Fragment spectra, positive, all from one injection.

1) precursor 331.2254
- Top, 60-100%: 57.070 [C4H9+], 95.085 [C7H11+], 331.225 [precursor]
- High, 25-60%: 67.054 [C5H7+], 71.085 [C5H11+], 81.070 [C6H9+], 85.101 [C6H13+], 105.070 [C8H9+], 109.101 [C8H13+], 159.117 [C12H15+ (C9H16O3 lost)], 187.111 [C13H15O+ (C8H16O2 lost)], 213.127 [C15H17O+ (C6H14O2 lost)], 295.206, 313.215 [C21H29O2+ (H2O lost)], 313.276
- Mid, 5-25%: 55.054 [C4H7+], 69.070 [C5H9+], 79.054 [C6H7+], 83.085 [C6H11+], 85.065 [C5H9O+], 91.054 [C7H7+], 93.070 [C7H9+], 107.085 [C8H11+], 119.085 [C9H11+], 121.101 [C9H13+], 131.085 [C10H11+], 133.101 [C10H13+ (C11H18O3 lost)], 143.085 [C11H11+ (C10H20O3 lost)], 145.102 [C11H13+ (C10H18O3 lost)], 157.101 [C12H13+ (C9H18O3 lost)], 171.116 [C13H15+ (C8H16O3 lost)], 185.132 [C14H17+ (C7H14O3 lost)], 189.126 [C13H17O+ (C8H14O2 lost)], 239.236, 253.195 [C19H25+ (C2H6O3 lost)], 271.205 [C19H27O+ (C2H4O2 lost)]
-> Ion formula C21H31O3+; adduct and structure open. Likely class: Steroids and steroid derivatives. RT 0.1 min.
Candidates, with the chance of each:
  15% CC(=O)C1(O)CCC2C3CCC4CC(O)CCC4(C)C3C(=O)CC21C as [M+H-H2O]+
  5% CC(=O)C1CCC2(O)C3CC=C4CC(O)CCC4(C)C3CC(O)C12C as [M+H-H2O]+
  4% CC12CCC(O)CC1CCC1C2C(O)CC2(C)C1CCC2(O)C(=O)CO as [M+H-2H2O]+
  76% something else

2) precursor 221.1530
- Top, 60-100%: 67.054 [C5H7+ (C9H14O2 lost)], 81.070 [C6H9+ (C8H12O2 lost)], 95.085 [C7H11+ (C7H10O2 lost)]
- High, 25-60%: 55.054 [C4H7+ (C10H14O2 lost)], 57.070 [C4H9+ (C10H12O2 lost)], 69.070 [C5H9+ (C9H12O2 lost)], 79.054 [C6H7+ (C8H14O2 lost)], 91.054 [C7H7+ (C7H14O2 lost)], 93.070 [C7H9+ (C7H12O2 lost)], 105.070 [C8H9+ (C6H12O2 lost)], 107.049 [C7H7O+ (C7H14O lost)], 107.085 [C8H11+ (C6H10O2 lost)], 109.065 [C7H9O+ (C7H12O lost)], 109.101 [C8H13+ (C6H8O2 lost)], 119.085 [C9H11+ (C5H10O2 lost)], 121.064 [C8H9O+ (C6H12O lost)], 133.101 [C10H13+ (C4H8O2 lost)], 147.117 [C11H15+ (C3H6O2 lost)], 196.006, 203.103, 203.140, 221.152 [precursor]
- Mid, 5-25%: 56.050, 60.044, 72.081, 74.060, 83.085 [C6H11+ (C8H10O2 lost)], 95.049 [C6H7O+ (C8H14O lost)], 97.028 [C5H5O2+ (C9H16 lost)], 121.101 [C9H13+ (C5H8O2 lost)], 123.117 [C9H15+ (C5H6O2 lost)], 161.096 [C11H13O+ (C3H8O lost)], 161.132 [C12H17+ (C2H4O2 lost)], 175.111 [C12H15O+ (C2H6O lost)], 175.148 [C13H19+ (CH2O2 lost)], 203.179
-> Ion formula C14H21O2+; adduct and structure open. RT 0.1 min.

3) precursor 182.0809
- Top, 60-100%: 136.075 [C8H10NO+ (CH2O2 lost)]
- High, 25-60%: 91.054 [C7H7+ (C2H5NO3 lost)], 119.049 [C8H7O+ (CH5NO2 lost)], 123.044 [C7H7O2+ (C2H5NO lost)], 165.054 [C9H9O3+ (NH3 lost)]
- Mid, 5-25%: 55.018 [C3H3O+ (C6H9NO2 lost)], 55.054 [C4H7+ (C5H5NO3 lost)], 56.050 [C3H6N+ (C6H6O3 lost)], 67.054 [C5H7+ (C4H5NO3 lost)], 68.049 [C4H6N+ (C5H6O3 lost)], 70.065 [C4H8N+ (C5H4O3 lost)], 72.081, 81.070 [C6H9+ (C3H3NO3 lost)], 82.065 [C5H8N+ (C4H4O3 lost)], 83.060, 84.044 [C4H6NO+ (C5H6O2 lost)], 84.080 [C5H10N+ (C4H2O3 lost)], 94.065 [C6H8N+ (C3H4O3 lost)], 95.049 [C6H7O+ (C3H5NO2 lost)], 95.060, 98.060 [C5H8NO+ (C4H4O2 lost)], 109.065 [C7H9O+ (C2H3NO2 lost)], 109.076, 111.092, 121.065 [C8H9O+ (CH3NO2 lost)], 123.091, 137.059 [C8H9O2+ (CH3NO lost)], 137.071, 140.034 [C6H6NO3+ (C3H6 lost)], 140.070 [C7H10NO2+ (C2H2O lost)], 147.044 [C9H7O2+ (H2O + NH3 lost)], 154.086 [C8H12NO2+ (CO lost)], 154.097, 164.070 [C9H10NO2+ (H2O lost)], 182.080 [precursor]
- Low, 0-5%: 80.049 [C5H6N+ (C4H6O3 lost)]
-> Ion formula C9H12NO3+; adduct and structure open. Likely class: Carboxylic acids and derivatives. RT 0.1 min.

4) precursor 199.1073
- Top, 60-100%: 55.054 [C4H7+ (C5H8N2O3 lost)], 69.070 [C5H9+ (C4H6N2O3 lost)], 70.065 [C4H8N+ (C5H7NO3 lost)], 199.107 [precursor]
- High, 25-60%: 57.070 [C4H9+ (C5H6N2O3 lost)], 67.054 [C5H7+ (C4H8N2O3 lost)], 72.081 [C4H10N+ (C5H5NO3 lost)], 74.096 [C4H12N+ (C5H3NO3 lost)], 79.054 [C6H7+ (C3H8N2O3 lost)], 81.070 [C6H9+ (C3H6N2O3 lost)], 83.085 [C6H11+ (C3H4N2O3 lost)], 84.044 [C4H6NO+ (C5H9NO2 lost)], 84.081 [C5H10N+ (C4H5NO3 lost)], 86.096 [C5H12N+ (C4H3NO3 lost)], 93.070 [C7H9+ (C2H6N2O3 lost)], 98.060 [C5H8NO+ (C4H7NO2 lost)], 125.070 [C6H9N2O+ (C3H6O2 lost)], 153.102 [C8H13N2O+ (CH2O2 lost)], 154.086 [C8H12NO2+ (CH3NO lost)], 181.097 [C9H13N2O2+ (H2O lost)]
- Mid, 5-25%: 56.050 [C3H6N+ (C6H9NO3 lost)], 58.065 [C3H8N+ (C6H7NO3 lost)], 82.065 [C5H8N+ (C4H7NO3 lost)], 83.049 [C5H7O+ (C4H8N2O2 lost)], 86.060 [C4H8NO+ (C5H7NO2 lost)], 95.085 [C7H11+ (C2H4N2O3 lost)], 97.065 [C6H9O+ (C3H6N2O2 lost)], 97.101 [C7H13+ (C2H2N2O3 lost)], 100.076 [C5H10NO+ (C4H5NO2 lost)], 107.085 [C8H11+ (CH4N2O3 lost)], 110.060 [C6H8NO+ (C3H7NO2 lost)], 112.075 [C6H10NO+ (C3H5NO2 lost)], 121.101, 129.065 [C5H9N2O2+ (C4H6O lost)], 139.086 [C7H11N2O+ (C2H4O2 lost)], 157.098 [C7H13N2O2+ (C2H2O lost)]
-> Ion formula C9H15N2O3+; adduct and structure open. RT 0.1 min.

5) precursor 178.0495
- Top, 60-100%: 132.081, 160.039 [C9H6NO2+ (H2O lost)], 178.049 [precursor]
- High, 25-60%: 104.049 [C7H6N+ (C2H2O3 lost)]
- Mid, 5-25%: 56.050, 58.065, 60.044, 69.033 [C4H5O+ (C5H3NO2 lost)], 72.081, 74.060, 79.054 [C6H7+ (C3HNO3 lost)], 88.021, 88.075, 91.054 [C7H7+ (C2HNO3 lost)], 96.044 [C5H6NO+ (C4H2O2 lost)], 100.075, 102.091, 105.033 [C7H5O+ (C2H3NO2 lost)], 105.070, 107.049 [C7H7O+ (C2HNO2 lost)], 114.055, 117.056, 120.080, 122.059 [C7H8NO+ (C2O2 lost)], 130.065, 132.044 [C8H6NO+ (CH2O2 lost)], 132.101, 136.039 [C7H6NO2+ (C2H2O lost)], 136.075, 137.107, 142.086, 150.054 [C8H8NO2+ (CO lost)], 150.066, 150.091, 160.075, 160.097
-> Ion formula C9H8NO3+; adduct and structure open. RT 0.1 min.

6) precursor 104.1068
- Top, 60-100%: 58.065 [C3H8N+ (C2H6O lost)]
- High, 25-60%: 86.096 [C5H12N+ (H2O lost)], 104.107 [precursor]
- Mid, 5-25%: 56.050 [C3H6N+ (C2H8O lost)], 59.049 [C3H7O+ (C2H7N lost)], 61.011, 62.060 [C2H8NO+ (C3H6 lost)], 69.070 [C5H9+ (H2O + NH3 lost)], 74.060 [C3H8NO+ (C2H6 lost)], 86.060, 87.044
- Low, 0-5%: 53.039, 55.054 [C4H7+ (CH7NO lost)], 58.029, 60.044 [C2H6NO+ (C3H8 lost)], 60.081, 61.029, 68.049, 69.033, 71.073, 73.065, 76.076, 87.100, 95.049
-> Ion formula C5H14NO+; adduct and structure open. RT 0.1 min.

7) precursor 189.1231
- Top, 60-100%: 72.081 [C4H10N+ (C4H7NO3 lost)]
- High, 25-60%: 86.096 [C5H12N+ (C3H5NO3 lost)], 91.054 [C7H7+ (CH10N2O3 lost)], 189.124 [precursor]
- Mid, 5-25%: 55.054 [C4H7+ (C4H10N2O3 lost)], 56.050 [C3H6N+ (C5H11NO3 lost)], 58.065 [C3H8N+ (C5H9NO3 lost)], 60.045 [C2H6NO+ (C6H11NO2 lost)], 69.070 [C5H9+ (C3H8N2O3 lost)], 70.065 [C4H8N+ (C4H9NO3 lost)], 72.044 [C3H6NO+ (C5H11NO2 lost)], 74.060 [C3H8NO+ (C5H9NO2 lost)], 84.044 [C4H6NO+ (C4H11NO2 lost)], 84.081 [C5H10N+ (C3H7NO3 lost)], 86.060 [C4H8NO+ (C4H9NO2 lost)], 93.069 [C7H9+ (CH8N2O3 lost)], 98.060 [C5H8NO+ (C3H9NO2 lost)], 100.076 [C5H10NO+ (C3H7NO2 lost)], 105.069, 112.075 [C6H10NO+ (C2H7NO2 lost)], 114.091 [C6H12NO+ (C2H5NO2 lost)], 118.065 [C8H8N+ (H9NO3 lost)], 118.086 [C5H12NO2+ (C3H5NO lost)], 119.085, 120.081, 126.091 [C7H12NO+ (CH5NO2 lost)], 130.050 [C5H8NO3+ (C3H9N lost)], 130.085 [C6H12NO2+ (C2H5NO lost)], 132.101 [C6H14NO2+ (C2H3NO lost)], 133.101, 143.117 [C7H15N2O+ (CH2O2 lost)], 144.080, 144.101 [C7H14NO2+ (CH3NO lost)], 171.112 [C8H15N2O2+ (H2O lost)], 172.097 [C8H14NO3+ (NH3 lost)], 172.133
-> Ion formula C8H17N2O3+; adduct and structure open. RT 0.1 min.

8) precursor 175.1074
- Top, 60-100%: 72.081 [C4H10N+ (C3H5NO3 lost)], 112.075 [C6H10NO+ (CH5NO2 lost)], 175.108 [precursor]
- High, 25-60%: 58.065 [C3H8N+ (C4H7NO3 lost)], 70.065 [C4H8N+ (C3H7NO3 lost)], 84.081 [C5H10N+ (C2H5NO3 lost)], 86.060 [C4H8NO+ (C3H7NO2 lost)], 86.096 [C5H12N+ (C2H3NO3 lost)], 91.054, 100.075 [C5H10NO+ (C2H5NO2 lost)], 105.070, 130.065, 130.086 [C6H12NO2+ (CH3NO lost)], 158.081 [C7H12NO3+ (NH3 lost)], 158.117
- Mid, 5-25%: 55.054 [C4H7+ (C3H8N2O3 lost)], 56.050 [C3H6N+ (C4H9NO3 lost)], 60.045 [C2H6NO+ (C5H9NO2 lost)], 69.070 [C5H9+ (C2H6N2O3 lost)], 74.060 [C3H8NO+ (C4H7NO2 lost)], 84.044 [C4H6NO+ (C3H9NO2 lost)], 88.021, 98.060 [C5H8NO+ (C2H7NO2 lost)], 98.096 [C6H12N+ (CH3NO3 lost)], 102.091 [C5H12NO+ (C2H3NO2 lost)], 114.092 [C6H12NO+ (CH3NO2 lost)], 116.070 [C5H10NO2+ (C2H5NO lost)], 119.085, 129.102 [C6H13N2O+ (CH2O2 lost)], 130.032, 132.044, 133.101, 140.107, 157.096 [C7H13N2O2+ (H2O lost)], 158.060, 158.154
-> C7H15N2O3+; most likely C7H14N2O3 as [M+H]+. No structure assigned. RT 0.1 min.
Candidates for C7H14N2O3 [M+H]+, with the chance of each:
  8% Theanine, CCNC(=O)CCC(N)C(=O)O
  3% N-Alpha-Acetyl-Ornithine, CC(=O)NC(CCCN)C(=O)O
  89% something else

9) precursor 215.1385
- Top, 60-100%: 215.139 [precursor]
- High, 25-60%: 70.065 [C4H8N+ (C6H11NO3 lost)], 72.081 [C4H10N+ (C6H9NO3 lost)], 84.081 [C5H10N+ (C5H9NO3 lost)], 86.096 [C5H12N+ (C5H7NO3 lost)], 95.085 [C7H11+ (C3H8N2O3 lost)]
- Mid, 5-25%: 55.055 [C4H7+ (C6H12N2O3 lost)], 56.050 [C3H6N+ (C7H13NO3 lost)], 57.070 [C4H9+ (C6H10N2O3 lost)], 58.065 [C3H8N+ (C7H11NO3 lost)], 67.054 [C5H7+ (C5H12N2O3 lost)], 69.070 [C5H9+ (C5H10N2O3 lost)], 74.060 [C3H8NO+ (C7H11NO2 lost)], 79.054 [C6H7+ (C4H12N2O3 lost)], 81.070 [C6H9+ (C4H10N2O3 lost)], 82.065 [C5H8N+ (C5H11NO3 lost)], 84.044 [C4H6NO+ (C6H13NO2 lost)], 86.060 [C4H8NO+ (C6H11NO2 lost)], 91.054 [C7H7+ (C3H12N2O3 lost)], 96.080 [C6H10N+ (C4H9NO3 lost)], 98.060 [C5H8NO+ (C5H11NO2 lost)], 98.096 [C6H12N+ (C4H7NO3 lost)], 99.091 [C5H11N2+ (C5H8O3 lost)], 100.075 [C5H10NO+ (C5H9NO2 lost)], 105.069 [C8H9+ (C2H10N2O3 lost)], 110.060 [C6H8NO+ (C4H11NO2 lost)], 110.096 [C7H12N+ (C3H7NO3 lost)], 112.075 [C6H10NO+ (C4H9NO2 lost)], 114.091 [C6H12NO+ (C4H7NO2 lost)], 141.102 [C7H13N2O+ (C3H6O2 lost)], 155.117 [C8H15N2O+ (C2H4O2 lost)], 169.097 [C8H13N2O2+ (C2H6O lost)], 169.133 [C9H17N2O+ (CH2O2 lost)], 170.116 [C9H16NO2+ (CH3NO lost)], 197.092, 197.128 [C10H17N2O2+ (H2O lost)]
-> C10H19N2O3+; most likely C10H18N2O3 as [M+H]+. No structure assigned. Likely class: Carboxylic acids and derivatives. RT 0.1 min.

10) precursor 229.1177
- Top, 60-100%: 70.065 [C4H8N+ (C6H9NO4 lost)], 72.081 [C4H10N+ (C6H7NO4 lost)], 229.117 [precursor]
- High, 25-60%: 55.054 [C4H7+ (C6H10N2O4 lost)], 57.070 [C4H9+ (C6H8N2O4 lost)], 67.054 [C5H7+ (C5H10N2O4 lost)], 69.070 [C5H9+ (C5H8N2O4 lost)], 81.070 [C6H9+ (C4H8N2O4 lost)], 84.044 [C4H6NO+ (C6H11NO3 lost)], 84.081 [C5H10N+ (C5H7NO4 lost)], 86.060 [C4H8NO+ (C6H9NO3 lost)], 86.096 [C5H12N+ (C5H5NO4 lost)], 91.054 [C7H7+ (C3H10N2O4 lost)], 95.085 [C7H11+ (C3H6N2O4 lost)], 98.060 [C5H8NO+ (C5H9NO3 lost)], 109.101 [C8H13+ (C2H4N2O4 lost)], 181.097 [C9H13N2O2+ (CH4O2 lost)], 183.113 [C9H15N2O2+ (CH2O2 lost)], 211.107 [C10H15N2O3+ (H2O lost)]
- Mid, 5-25%: 56.050 [C3H6N+ (C7H11NO4 lost)], 71.086 [C5H11+ (C5H6N2O4 lost)], 79.054 [C6H7+ (C4H10N2O4 lost)], 82.065 [C5H8N+ (C5H9NO4 lost)], 83.049 [C5H7O+ (C5H10N2O3 lost)], 83.085 [C6H11+ (C4H6N2O4 lost)], 93.070 [C7H9+ (C3H8N2O4 lost)], 98.096 [C6H12N+ (C4H5NO4 lost)], 100.075 [C5H10NO+ (C5H7NO3 lost)], 105.070 [C8H9+ (C2H8N2O4 lost)], 107.085 [C8H11+ (C2H6N2O4 lost)], 112.075 [C6H10NO+ (C4H7NO3 lost)], 115.964, 119.085 [C9H11+ (CH6N2O4 lost)], 169.098, 183.149, 211.145
-> C10H17N2O4+; most likely C10H16N2O4 as [M+H]+. No structure assigned. RT 0.2 min.

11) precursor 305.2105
- Top, 60-100%: 81.070 [C6H9+], 93.070 [C7H9+], 95.085 [C7H11+], 105.070 [C8H9+], 269.189 [C19H25O+ (2 H2O lost)], 287.200 [C19H27O2+ (H2O lost)], 305.210 [precursor]
- High, 25-60%: 55.055 [C4H7+], 67.054 [C5H7+], 69.033 [C4H5O+], 69.070 [C5H9+], 79.054 [C6H7+], 87.044 [C4H7O2+], 91.054 [C7H7+], 107.085 [C8H11+ (C11H18O3 lost)], 113.060 [C6H9O2+ (C13H20O lost)], 114.063, 119.085 [C9H11+ (C10H18O3 lost)], 121.064 [C8H9O+ (C11H20O2 lost)], 121.101 [C9H13+ (C10H16O3 lost)], 131.085 [C10H11+ (C9H18O3 lost)], 133.101 [C10H13+ (C9H16O3 lost)], 143.085 [C11H11+ (C8H18O3 lost)], 145.101 [C11H13+ (C8H16O3 lost)], 155.085 [C12H11+ (C7H18O3 lost)], 157.101 [C12H13+ (C7H16O3 lost)], 159.116 [C12H15+ (C7H14O3 lost)], 251.178 [C19H23+ (3 H2O lost)], 287.163
- Mid, 5-25%: 97.065 [C6H9O+], 109.101 [C8H13+ (C11H16O3 lost)], 117.070 [C9H9+ (C10H20O3 lost)], 135.117 [C10H15+ (C9H14O3 lost)], 147.117 [C11H15+ (C8H14O3 lost)], 171.116 [C13H15+ (C6H14O3 lost)], 241.194 [C18H25+ (CH2O2 + H2O lost)]
-> Ion formula C19H29O3+; adduct and structure open. RT 0.2 min.
Candidates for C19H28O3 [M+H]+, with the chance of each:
  20% CC12CC(O)C(O)CC1=CC=C1C2CCC2(C)C(O)CCC12
  19% CC12CCC3C(C(O)C=C4CC(O)CCC43C)C1CC=C2O
  4% CC12CCCC1C1=CC=C3CC(O)(O)C(O)CC3(C)C1CC2
  4% CC12CCC3C(CC(=O)C4=CC(O)CCC43C)C1CC(O)C2
  53% something else

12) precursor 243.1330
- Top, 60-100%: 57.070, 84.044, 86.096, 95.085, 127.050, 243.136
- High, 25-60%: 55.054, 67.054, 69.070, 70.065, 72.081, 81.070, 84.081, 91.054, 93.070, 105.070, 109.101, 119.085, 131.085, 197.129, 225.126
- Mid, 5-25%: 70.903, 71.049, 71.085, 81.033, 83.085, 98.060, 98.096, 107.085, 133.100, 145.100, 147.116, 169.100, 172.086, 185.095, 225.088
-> No annotation. RT 0.2 min.

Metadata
Source: Mus musculus
MS platform: Q Exactive
Distance from anus: 10 cm
Treatment: Trypanosoma cruzi infection
Setting: ileum
Material: small intestine tissue
Time: 12 days post infection
Method: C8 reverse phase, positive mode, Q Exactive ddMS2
Health: Chagas disease
Dataset: Mice GIMap Small-Intestine Positive
